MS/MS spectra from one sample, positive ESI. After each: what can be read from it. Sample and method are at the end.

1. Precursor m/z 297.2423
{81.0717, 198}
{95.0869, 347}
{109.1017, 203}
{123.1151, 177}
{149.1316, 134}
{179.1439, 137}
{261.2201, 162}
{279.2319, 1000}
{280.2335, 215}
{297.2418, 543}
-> Ion formula C18H33O3+; adduct and structure open. RT = 5.8 min.
Fragment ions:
  109.1017 C8H13+
  149.1316 C11H17+
  179.1439 C12H19O+
  261.2201 C18H29O+ loss of 2 H2O
  279.2319 C18H31O2+ loss of H2O
  297.2418 C18H33O3+ (precursor)

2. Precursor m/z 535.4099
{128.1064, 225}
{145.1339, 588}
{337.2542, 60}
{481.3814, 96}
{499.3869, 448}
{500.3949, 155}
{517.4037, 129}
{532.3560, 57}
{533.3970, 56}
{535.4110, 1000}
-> Ion C31H55N2O5+, likely [M+H]+ of C31H54N2O5; structure open. Class: Steroids and steroid derivatives. RT = 4.5 min.
Possible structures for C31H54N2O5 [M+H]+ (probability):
  CC(=O)NCCCCCNC(=O)CCC(C)C1CCC2C3C(O)C(O)C4CC(O)CCC4(C)C3CCC12C (in silico): 16%
  something else: 84%
Fragment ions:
  128.1064 C7H14NO+
  145.1339 C7H17N2O+
  481.3814 C31H49N2O2+ loss of 3 H2O
  499.3869 C31H51N2O3+ loss of 2 H2O
  500.3949 C31H52N2O3+•
  517.4037 C31H53N2O4+ loss of H2O
  535.4110 C31H55N2O5+ (precursor)

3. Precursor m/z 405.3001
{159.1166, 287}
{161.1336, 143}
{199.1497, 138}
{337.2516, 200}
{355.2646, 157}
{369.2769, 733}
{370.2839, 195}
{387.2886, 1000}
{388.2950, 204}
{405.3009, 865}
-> Ion C25H41O4+, likely [M+H]+ of C25H40O4; structure open. Class: Steroids and steroid derivatives. RT = 6.1 min.
Fragment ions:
  159.1166 C12H15+
  161.1336 C12H17+
  199.1497 C15H19+
  337.2516 C24H33O+ loss of CH8O3
  355.2646 C24H35O2+ loss of CH6O2
  369.2769 C25H37O2+ loss of 2 H2O
  370.2839 C25H38O2+•
  387.2886 C25H39O3+ loss of H2O
  388.2950 C25H40O3+•
  405.3009 C25H41O4+ (precursor)

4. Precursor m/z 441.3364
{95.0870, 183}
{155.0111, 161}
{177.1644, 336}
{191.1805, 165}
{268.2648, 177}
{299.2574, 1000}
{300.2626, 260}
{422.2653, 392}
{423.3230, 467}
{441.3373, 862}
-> Ion formula C29H45O3+; adduct and structure open. RT = 6.8 min.
Fragment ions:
  177.1644 C13H21+
  191.1805 C14H23+
  299.2574 C18H35O3+
  423.3230 C29H43O2+ loss of H2O
  441.3373 C29H45O3+ (precursor)

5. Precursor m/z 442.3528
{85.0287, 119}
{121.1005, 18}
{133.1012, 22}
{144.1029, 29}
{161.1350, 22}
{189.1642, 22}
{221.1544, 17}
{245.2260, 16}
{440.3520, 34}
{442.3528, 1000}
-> Level 3: CAR 18:1;O | C25H47NO5 | [M+H]+. RT = 5.8 min.
Fragment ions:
  85.0287 C4H5O2+
  121.1005 C9H13+
  133.1012 C10H13+
  144.1029 C7H14NO2+
  189.1642 C14H21+
  221.1544 C14H21O2+
  442.3528 C25H48NO5+ (precursor)

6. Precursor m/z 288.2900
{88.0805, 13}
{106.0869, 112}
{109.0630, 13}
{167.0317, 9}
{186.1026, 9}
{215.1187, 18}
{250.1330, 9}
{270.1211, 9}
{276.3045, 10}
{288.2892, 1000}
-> Ion formula C17H38NO2+; adduct and structure open. RT = 5.4 min.
Possible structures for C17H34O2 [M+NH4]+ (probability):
  Methyl hexadecanoate, CCCCCCCCCCCCCCCC(=O)OC: 30%
  FA 17:0, CCCCCCCCCCCCCCCCC(=O)O: 15%
  methyl 9,13-dimethyltetradecanoate, COC(=O)CCCCCCCC(C)CCCC(C)C: 4%
  something else: 51%
Fragment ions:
  106.0869 C4H12NO2+
  288.2892 C17H38NO2+ (precursor)

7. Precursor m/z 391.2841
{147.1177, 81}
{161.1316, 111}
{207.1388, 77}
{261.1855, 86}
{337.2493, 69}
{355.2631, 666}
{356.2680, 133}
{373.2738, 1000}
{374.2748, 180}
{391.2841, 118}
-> [M+H-H2O]+ of C24H40O5. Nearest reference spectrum cholic acid, CC(CCC(=O)O)C1CCC2C3C(O)CC4CC(O)CCC4(C)C3CC(O)C12C; the fit is partial, so an isomer is as likely. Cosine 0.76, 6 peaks. RT = 4.5 min.
Fragment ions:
  147.1177 C11H15+
  161.1316 C12H17+
  207.1388 C13H19O2+
  355.2631 C24H35O2+ loss of 2 H2O
  373.2738 C24H37O3+ loss of H2O
  391.2841 C24H39O4+ (precursor)

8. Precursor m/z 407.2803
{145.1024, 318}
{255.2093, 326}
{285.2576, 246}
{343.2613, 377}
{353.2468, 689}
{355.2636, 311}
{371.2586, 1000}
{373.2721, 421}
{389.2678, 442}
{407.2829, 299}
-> Ion formula C24H39O5+; adduct and structure open. RT = 5.2 min.
Fragment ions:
  145.1024 C11H13+
  255.2093 C19H27+
  285.2576 C21H33+
  343.2613 C23H35O2+ loss of CH2O2 + H2O
  353.2468 C24H33O2+ loss of 3 H2O
  371.2586 C24H35O3+ loss of 2 H2O
  389.2678 C24H37O4+ loss of H2O
  407.2829 C24H39O5+ (precursor)

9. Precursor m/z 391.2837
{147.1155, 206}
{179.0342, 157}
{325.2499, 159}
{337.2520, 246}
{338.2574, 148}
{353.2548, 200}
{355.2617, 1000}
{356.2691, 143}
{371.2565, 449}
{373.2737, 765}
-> Ion formula C24H39O4+; adduct and structure open. RT = 5.9 min.
Fragment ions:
  179.0342 C9H7O4+
  337.2520 C24H33O+ loss of 3 H2O
  355.2617 C24H35O2+ loss of 2 H2O
  356.2691 C24H36O2+•
  373.2737 C24H37O3+ loss of H2O

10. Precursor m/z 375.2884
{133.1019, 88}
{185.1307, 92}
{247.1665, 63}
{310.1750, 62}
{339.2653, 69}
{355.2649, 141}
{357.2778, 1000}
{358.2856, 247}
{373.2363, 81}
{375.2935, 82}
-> Ion formula C24H39O3+; adduct and structure open. RT = 6.3 min.
Fragment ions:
  133.1019 C10H13+
  357.2778 C24H37O2+ loss of H2O
  358.2856 C24H38O2+•
  375.2935 C24H39O3+ (precursor)

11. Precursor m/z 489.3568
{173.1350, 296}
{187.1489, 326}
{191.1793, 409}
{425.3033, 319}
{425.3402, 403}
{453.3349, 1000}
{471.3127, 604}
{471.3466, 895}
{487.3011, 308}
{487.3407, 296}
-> Ion formula C30H49O5+; adduct and structure open. RT = 5.5 min.
Fragment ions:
  187.1489 C14H19+
  191.1793 C14H23+
  425.3033 C28H41O3+ loss of C2H8O2
  425.3402 C29H45O2+ loss of CH2O2 + H2O
  453.3349 C30H45O3+ loss of 2 H2O
  471.3466 C30H47O4+ loss of H2O

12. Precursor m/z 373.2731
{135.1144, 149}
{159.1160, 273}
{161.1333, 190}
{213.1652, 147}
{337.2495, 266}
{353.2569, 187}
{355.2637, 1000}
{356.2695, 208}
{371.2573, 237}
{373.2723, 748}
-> Ion formula C24H37O3+; adduct and structure open. RT = 4.6 min.
Fragment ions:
  159.1160 C12H15+
  161.1333 C12H17+
  213.1652 C16H21+
  355.2637 C24H35O2+ loss of H2O
  373.2723 C24H37O3+ (precursor)

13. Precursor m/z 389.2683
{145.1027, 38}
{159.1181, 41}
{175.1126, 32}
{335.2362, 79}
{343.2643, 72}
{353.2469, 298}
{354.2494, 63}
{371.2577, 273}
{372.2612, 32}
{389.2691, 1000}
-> Ion formula C24H37O4+; adduct and structure open. RT = 5.2 min.
Fragment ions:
  159.1181 C12H15+
  175.1126 C12H15O+
  335.2362 C24H31O+ loss of 3 H2O
  343.2643 C23H35O2+ loss of CH2O2
  353.2469 C24H33O2+ loss of 2 H2O
  371.2577 C24H35O3+ loss of H2O
  389.2691 C24H37O4+ (precursor)

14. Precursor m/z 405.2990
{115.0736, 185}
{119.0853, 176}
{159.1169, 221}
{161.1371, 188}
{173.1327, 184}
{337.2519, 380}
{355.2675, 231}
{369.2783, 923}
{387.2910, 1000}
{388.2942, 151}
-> Ion C25H41O4+, likely [M+H]+ of C25H40O4; structure open. RT = 5.7 min.
Fragment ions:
  119.0853 C9H11+
  159.1169 C12H15+
  173.1327 C13H17+
  337.2519 C24H33O+ loss of CH8O3
  369.2783 C25H37O2+ loss of 2 H2O
  387.2910 C25H39O3+ loss of H2O

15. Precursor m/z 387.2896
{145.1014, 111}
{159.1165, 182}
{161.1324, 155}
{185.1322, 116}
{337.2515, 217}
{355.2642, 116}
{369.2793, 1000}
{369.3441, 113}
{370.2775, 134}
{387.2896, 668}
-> Ion formula C25H39O3+; adduct and structure open. Possibly an in-source product of scan 14. RT = 5.8 min.
Fragment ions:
  145.1014 C11H13+
  159.1165 C12H15+
  161.1324 C12H17+
  185.1322 C14H17+
  337.2515 C24H33O+ loss of CH6O2
  355.2642 C24H35O2+ loss of CH4O
  369.2793 C25H37O2+ loss of H2O
  387.2896 C25H39O3+ (precursor)

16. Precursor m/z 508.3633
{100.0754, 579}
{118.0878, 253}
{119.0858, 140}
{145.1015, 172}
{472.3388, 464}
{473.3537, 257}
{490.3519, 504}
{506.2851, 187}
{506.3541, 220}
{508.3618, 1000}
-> Ion formula C29H50NO6+; adduct and structure open. RT = 4.5 min.
Fragment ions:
  100.0754 C5H10NO+
  119.0858 C9H11+
  145.1015 C11H13+
  472.3388 C29H46NO4+ loss of 2 H2O
  473.3537 C29H47NO4+•
  490.3519 C29H48NO5+ loss of H2O
  508.3618 C29H50NO6+ (precursor)

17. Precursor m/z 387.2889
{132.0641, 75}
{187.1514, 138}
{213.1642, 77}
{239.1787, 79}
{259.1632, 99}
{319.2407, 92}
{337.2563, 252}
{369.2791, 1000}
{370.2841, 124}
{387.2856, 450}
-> Ion formula C25H39O3+; adduct and structure open. RT = 6.3 min.
Fragment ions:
  213.1642 C16H21+
  239.1787 C18H23+
  319.2407 C24H31+ loss of CH8O3
  369.2791 C25H37O2+ loss of H2O
  387.2856 C25H39O3+ (precursor)

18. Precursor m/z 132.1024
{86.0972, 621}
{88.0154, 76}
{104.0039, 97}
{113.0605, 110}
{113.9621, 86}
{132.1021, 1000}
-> Ion C6H14NO2+, likely [M+H]+ of C6H13NO2; structure open. Class: Carboxylic acids and derivatives. RT = 6.2 min.
Possible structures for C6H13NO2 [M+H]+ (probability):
  Isoleucine, CCC(C)C(N)C(=O)O: 30%
  Leucine, CC(C)CC(N)C(=O)O: 4%
  something else: 66%
Fragment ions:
  86.0972 C5H12N+ loss of CH2O2
  132.1021 C6H14NO2+ (precursor)

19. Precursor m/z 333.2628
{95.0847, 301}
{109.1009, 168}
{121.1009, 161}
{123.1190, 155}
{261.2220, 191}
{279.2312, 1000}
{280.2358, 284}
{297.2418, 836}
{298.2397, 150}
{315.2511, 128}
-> Ion C18H37O5+, likely [M+H]+ of C18H36O5; structure open. RT = 4.4 min.
Fragment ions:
  95.0847 C7H11+
  109.1009 C8H13+
  121.1009 C9H13+
  261.2220 C18H29O+ loss of H8O4
  279.2312 C18H31O2+ loss of 3 H2O
  297.2418 C18H33O3+ loss of 2 H2O
  315.2511 C18H35O4+ loss of H2O

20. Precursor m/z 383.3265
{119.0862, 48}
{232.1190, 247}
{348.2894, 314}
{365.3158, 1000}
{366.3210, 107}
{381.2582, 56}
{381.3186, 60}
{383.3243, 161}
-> Ion C22H43N2O3+, likely [M+H]+ of C22H42N2O3; structure open. RT = 4.9 min.
Fragment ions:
  119.0862 C9H11+
  348.2894 C22H38NO2+ loss of H2O + NH3
  365.3158 C22H41N2O2+ loss of H2O
  383.3243 C22H43N2O3+ (precursor)

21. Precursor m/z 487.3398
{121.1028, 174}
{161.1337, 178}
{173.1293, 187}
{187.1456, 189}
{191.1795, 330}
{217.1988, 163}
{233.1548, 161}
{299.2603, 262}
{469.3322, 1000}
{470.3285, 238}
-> Ion C30H47O5+, likely [M+H]+ of C30H46O5; structure open. Class: Prenol lipids. RT = 6.4 min.
Possible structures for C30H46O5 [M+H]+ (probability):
  CC1(C(=O)O)CCC2(C(=O)O)CCC3(C)C(=CCC4C5(C)CCC(O)C(C)(C)C5CCC43C)C2C1: 19%
  something else: 81%
Fragment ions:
  161.1337 C12H17+
  191.1795 C14H23+
  233.1548 C15H21O2+
  299.2603 C18H35O3+
  469.3322 C30H45O4+ loss of H2O

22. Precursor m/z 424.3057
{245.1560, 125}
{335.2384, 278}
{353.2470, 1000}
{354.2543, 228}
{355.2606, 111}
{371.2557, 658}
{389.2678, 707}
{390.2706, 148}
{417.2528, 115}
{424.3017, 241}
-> Ion C24H42NO5+, likely [M+NH4]+ of C24H38O5; structure open. Class: Steroids and steroid derivatives. RT = 4.8 min.
Possible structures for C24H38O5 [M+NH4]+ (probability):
  7-Ketodeoxycholic acid, CC(CCC(=O)O)C1CCC2C3C(=O)CC4CC(O)CCC4(C)C3CC(O)C12C: 30%
  3alpha,12beta-Dihydroxy-11-oxo-5beta-cholan-24-oic Acid, CC(CCC(=O)O)C1CCC2C3CCC4CC(O)CCC4(C)C3C(=O)C(O)C12C: 4%
  something else: 66%
Fragment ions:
  335.2384 C24H31O+ loss of H11NO4
  353.2470 C24H33O2+ loss of H9NO3
  354.2543 C24H34O2+•
  371.2557 C24H35O3+ loss of 2 H2O + NH3
  389.2678 C24H37O4+ loss of H2O + NH3
  424.3017 C24H42NO5+ (precursor)

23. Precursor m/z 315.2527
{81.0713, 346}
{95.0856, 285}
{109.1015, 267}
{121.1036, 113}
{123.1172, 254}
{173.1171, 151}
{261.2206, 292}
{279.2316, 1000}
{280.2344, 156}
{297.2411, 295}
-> Ion formula C18H35O4+; adduct and structure open. RT = 5.8 min.
Fragment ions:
  95.0856 C7H11+
  109.1015 C8H13+
  123.1172 C9H15+
  173.1171 C9H17O3+
  261.2206 C18H29O+ loss of 3 H2O
  279.2316 C18H31O2+ loss of 2 H2O
  297.2411 C18H33O3+ loss of H2O

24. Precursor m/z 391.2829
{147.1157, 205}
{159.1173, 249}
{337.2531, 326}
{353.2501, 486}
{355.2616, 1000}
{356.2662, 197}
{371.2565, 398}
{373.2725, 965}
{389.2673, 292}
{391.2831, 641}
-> Ion formula C24H39O4+; adduct and structure open. Class: Steroids and steroid derivatives. RT = 5.1 min.
Fragment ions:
  147.1157 C11H15+
  159.1173 C12H15+
  337.2531 C24H33O+ loss of 3 H2O
  355.2616 C24H35O2+ loss of 2 H2O
  373.2725 C24H37O3+ loss of H2O
  391.2831 C24H39O4+ (precursor)

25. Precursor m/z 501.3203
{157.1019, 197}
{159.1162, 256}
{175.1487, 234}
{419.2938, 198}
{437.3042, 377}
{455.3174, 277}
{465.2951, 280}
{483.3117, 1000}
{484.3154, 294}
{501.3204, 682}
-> Ion formula C30H45O6+; adduct and structure open. RT = 5.9 min.
Fragment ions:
  157.1019 C12H13+
  159.1162 C12H15+
  175.1487 C13H19+
  419.2938 C29H39O2+ loss of CH6O4
  437.3042 C29H41O3+ loss of CH2O2 + H2O
  455.3174 C29H43O4+ loss of CH2O2
  483.3117 C30H43O5+ loss of H2O
  501.3204 C30H45O6+ (precursor)

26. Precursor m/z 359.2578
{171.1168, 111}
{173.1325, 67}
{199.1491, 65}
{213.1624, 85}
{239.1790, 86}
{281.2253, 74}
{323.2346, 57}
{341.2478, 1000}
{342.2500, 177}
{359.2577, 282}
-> Ion formula C23H35O3+; adduct and structure open. Class: Steroids and steroid derivatives. RT = 4.7 min.
Fragment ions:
  171.1168 C13H15+
  173.1325 C13H17+
  199.1491 C15H19+
  213.1624 C16H21+
  239.1790 C18H23+
  281.2253 C21H29+ loss of C2H6O3
  323.2346 C23H31O+ loss of 2 H2O
  341.2478 C23H33O2+ loss of H2O
  359.2577 C23H35O3+ (precursor)

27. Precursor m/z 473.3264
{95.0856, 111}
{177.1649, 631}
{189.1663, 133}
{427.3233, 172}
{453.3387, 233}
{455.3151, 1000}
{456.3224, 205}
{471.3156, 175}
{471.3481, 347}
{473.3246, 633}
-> Ion formula C29H45O5+; adduct and structure open. RT = 5.7 min.
Fragment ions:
  95.0856 C7H11+
  177.1649 C13H21+
  427.3233 C28H43O3+ loss of CH2O2
  455.3151 C29H43O4+ loss of H2O
  456.3224 C29H44O4+•
  473.3246 C29H45O5+ (precursor)

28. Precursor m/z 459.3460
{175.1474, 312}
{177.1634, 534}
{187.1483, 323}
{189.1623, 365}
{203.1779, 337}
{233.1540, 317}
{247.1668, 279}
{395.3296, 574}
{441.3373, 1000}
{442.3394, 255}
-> Ion C29H47O4+, likely [M+H]+ of C29H46O4; structure open. Class: Prenol lipids. RT = 6.7 min.
Fragment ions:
  175.1474 C13H19+
  177.1634 C13H21+
  187.1483 C14H19+
  233.1540 C15H21O2+
  395.3296 C28H43O+ loss of CH2O2 + H2O
  441.3373 C29H45O3+ loss of H2O

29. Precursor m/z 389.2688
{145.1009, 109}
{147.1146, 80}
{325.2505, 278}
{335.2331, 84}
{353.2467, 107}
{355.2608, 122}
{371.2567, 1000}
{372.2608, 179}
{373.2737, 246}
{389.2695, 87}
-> Ion formula C24H37O4+; adduct and structure open. RT = 6.1 min.
Fragment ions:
  145.1009 C11H13+
  325.2505 C23H33O+ loss of CH2O2 + H2O
  353.2467 C24H33O2+ loss of 2 H2O
  371.2567 C24H35O3+ loss of H2O
  389.2695 C24H37O4+ (precursor)

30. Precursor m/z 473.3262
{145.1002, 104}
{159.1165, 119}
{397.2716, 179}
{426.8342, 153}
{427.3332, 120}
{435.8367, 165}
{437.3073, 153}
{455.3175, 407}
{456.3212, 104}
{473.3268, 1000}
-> Ion formula C29H45O5+; adduct and structure open. RT = 5.1 min.
Fragment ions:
  145.1002 C11H13+
  159.1165 C12H15+
  397.2716 C26H37O3+ loss of C3H8O2
  437.3073 C29H41O3+ loss of 2 H2O
  455.3175 C29H43O4+ loss of H2O
  473.3268 C29H45O5+ (precursor)

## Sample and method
Organism or sample type: Mus musculus
Mass spectrometer: maXis
Sample metadata: material: cecum
Data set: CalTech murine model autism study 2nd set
